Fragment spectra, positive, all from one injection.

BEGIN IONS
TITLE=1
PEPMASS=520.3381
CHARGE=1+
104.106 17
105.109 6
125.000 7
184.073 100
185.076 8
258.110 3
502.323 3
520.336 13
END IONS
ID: Level 3: LPC 18:2 | C26H50NO7P | [M+H]+. It comes off at 450 s.
Peak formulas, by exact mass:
  104.106 C5H14NO+
  125.000 C2H6O4P+
  184.073 C5H15NO4P+
  520.336 C26H51NO7P+ (precursor)

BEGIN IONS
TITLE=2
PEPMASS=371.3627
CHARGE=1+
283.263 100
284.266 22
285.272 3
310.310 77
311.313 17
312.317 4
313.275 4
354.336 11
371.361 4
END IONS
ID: Likely formula C22H46N2O2 ([M+H]+, ion C22H47N2O2+). It comes off at 476 s.
Peak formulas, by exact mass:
  283.263 C18H35O2+ (loss of C4H12N2)
  310.310 C20H40NO+ (loss of C2H7NO)
  354.336 C22H44NO2+ (loss of NH3)
  371.361 C22H47N2O2+ (precursor)
Candidates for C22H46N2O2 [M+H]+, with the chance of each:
  N-[2-(2-hydroxyethylamino)ethyl]octadecanamide, CCCCCCCCCCCCCCCCCC(=O)NCCNCCO 0.30
  N-(2-aminoethyl)-N-(2-hydroxyethyl)octadecanamide, CCCCCCCCCCCCCCCCCC(=O)N(CCN)CCO 0.03
  none of these 0.67

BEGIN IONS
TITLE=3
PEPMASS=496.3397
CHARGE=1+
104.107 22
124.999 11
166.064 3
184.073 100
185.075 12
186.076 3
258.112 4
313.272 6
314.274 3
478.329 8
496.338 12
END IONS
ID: Level 3: LPC 16:0 | C24H50NO7P | [M+H]+. The spectrum gives chain length, not branching or attachment site. It comes off at 467 s.
Peak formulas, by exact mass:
  104.107 C5H14NO+
  124.999 C2H6O4P+
  184.073 C5H15NO4P+
  313.272 C19H37O3+ (loss of C5H14NO4P)
  478.329 C24H49NO6P+ (loss of H2O)
  496.338 C24H51NO7P+ (precursor)

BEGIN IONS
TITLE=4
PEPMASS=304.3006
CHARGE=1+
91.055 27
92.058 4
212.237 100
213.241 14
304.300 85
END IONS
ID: [M]+ of C21H38N: Benzododecinium, CCCCCCCCCCCC[N+](C)(C)Cc1ccccc1, or an isomer much like it. Likely class: Benzene and substituted derivatives. It comes off at 440 s.
Peak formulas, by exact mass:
  91.055 C7H7+
  212.237 C14H30N+ (loss of C7H8)
  304.300 C21H38N+ (precursor)
Candidates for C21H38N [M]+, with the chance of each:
  Benzododecinium, CCCCCCCCCCCC[N+](C)(C)Cc1ccccc1 0.97
  none of these 0.03

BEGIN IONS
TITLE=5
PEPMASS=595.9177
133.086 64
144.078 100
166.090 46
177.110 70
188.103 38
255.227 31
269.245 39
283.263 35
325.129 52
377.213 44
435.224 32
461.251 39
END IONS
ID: No annotation. It comes off at 656 s.

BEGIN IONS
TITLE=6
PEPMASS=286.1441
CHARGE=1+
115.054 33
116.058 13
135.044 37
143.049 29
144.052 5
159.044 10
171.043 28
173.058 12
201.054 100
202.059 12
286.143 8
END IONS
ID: Putatively Piperine (C17H19NO3, [M+H]+): O=C(C=CC=Cc1ccc2c(c1)OCO2)N1CCCCC1. Class: Alkaloids and derivatives. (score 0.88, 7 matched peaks). It comes off at 397 s.
Peak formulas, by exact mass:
  115.054 C9H7+ (loss of C8H13NO3)
  135.044 C8H7O2+ (loss of C9H13NO)
  143.049 C10H7O+ (loss of C7H13NO2)
  159.044 C10H7O2+ (loss of C7H13NO)
  171.043 C11H7O2+ (loss of C6H13NO)
  173.058 C11H9O2+ (*C=CC=Cc1ccc2c(c1)OCO2)
  201.054 C12H9O3+ (*C(=O)C=CC=Cc1ccc2c(c1)OCO2)
  286.143 C17H20NO3+ (precursor)

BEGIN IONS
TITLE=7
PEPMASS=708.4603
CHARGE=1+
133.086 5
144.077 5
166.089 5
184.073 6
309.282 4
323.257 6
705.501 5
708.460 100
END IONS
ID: Formula only (level 4): ion C39H67NO8P+; adduct uncertain. It comes off at 647 s.
Peak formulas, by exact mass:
  184.073 C5H15NO4P+
  309.282 C20H37O2+
  323.257 C20H35O3+
  708.460 C39H67NO8P+ (precursor)

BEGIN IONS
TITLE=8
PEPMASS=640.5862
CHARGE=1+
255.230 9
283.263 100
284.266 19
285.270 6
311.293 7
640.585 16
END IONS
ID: Tentative composition C39H78NO5+. It comes off at 714 s.
Peak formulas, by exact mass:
  255.230 C16H31O2+
  283.263 C18H35O2+
  311.293 C20H39O2+
  640.585 C39H78NO5+ (precursor)

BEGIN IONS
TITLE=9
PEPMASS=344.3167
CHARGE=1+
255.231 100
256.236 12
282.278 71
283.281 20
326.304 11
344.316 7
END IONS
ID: Tentative composition C20H42NO3+. It comes off at 438 s.
Peak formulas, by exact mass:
  255.231 C16H31O2+ (loss of C4H11NO)
  282.278 C18H36NO+ (loss of C2H6O2)
  326.304 C20H40NO2+ (loss of H2O)
  344.316 C20H42NO3+ (precursor)

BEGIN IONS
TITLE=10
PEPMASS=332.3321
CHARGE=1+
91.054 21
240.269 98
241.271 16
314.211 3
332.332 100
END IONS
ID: [M]+ of C23H42N: Benzyl-dimethyl-tetradecylammonium, CCCCCCCCCCCCCC[N+](C)(C)Cc1ccccc1, or an isomer much like it. Likely class: Benzene and substituted derivatives. It comes off at 481 s.
Peak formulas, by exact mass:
  91.054 C7H7+
  240.269 C16H34N+ (loss of C7H8)
  332.332 C23H42N+ (precursor)
Candidates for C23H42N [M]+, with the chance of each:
  Benzyl-dimethyl-tetradecylammonium, CCCCCCCCCCCCCC[N+](C)(C)Cc1ccccc1 0.97
  none of these 0.03

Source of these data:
Species named by the depositors: Homo sapiens
MS platform: maXis
Preparation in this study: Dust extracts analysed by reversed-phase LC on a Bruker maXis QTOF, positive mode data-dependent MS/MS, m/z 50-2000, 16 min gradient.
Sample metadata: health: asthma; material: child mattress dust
Title: Mattress Dust
Tags: asthma
MassIVE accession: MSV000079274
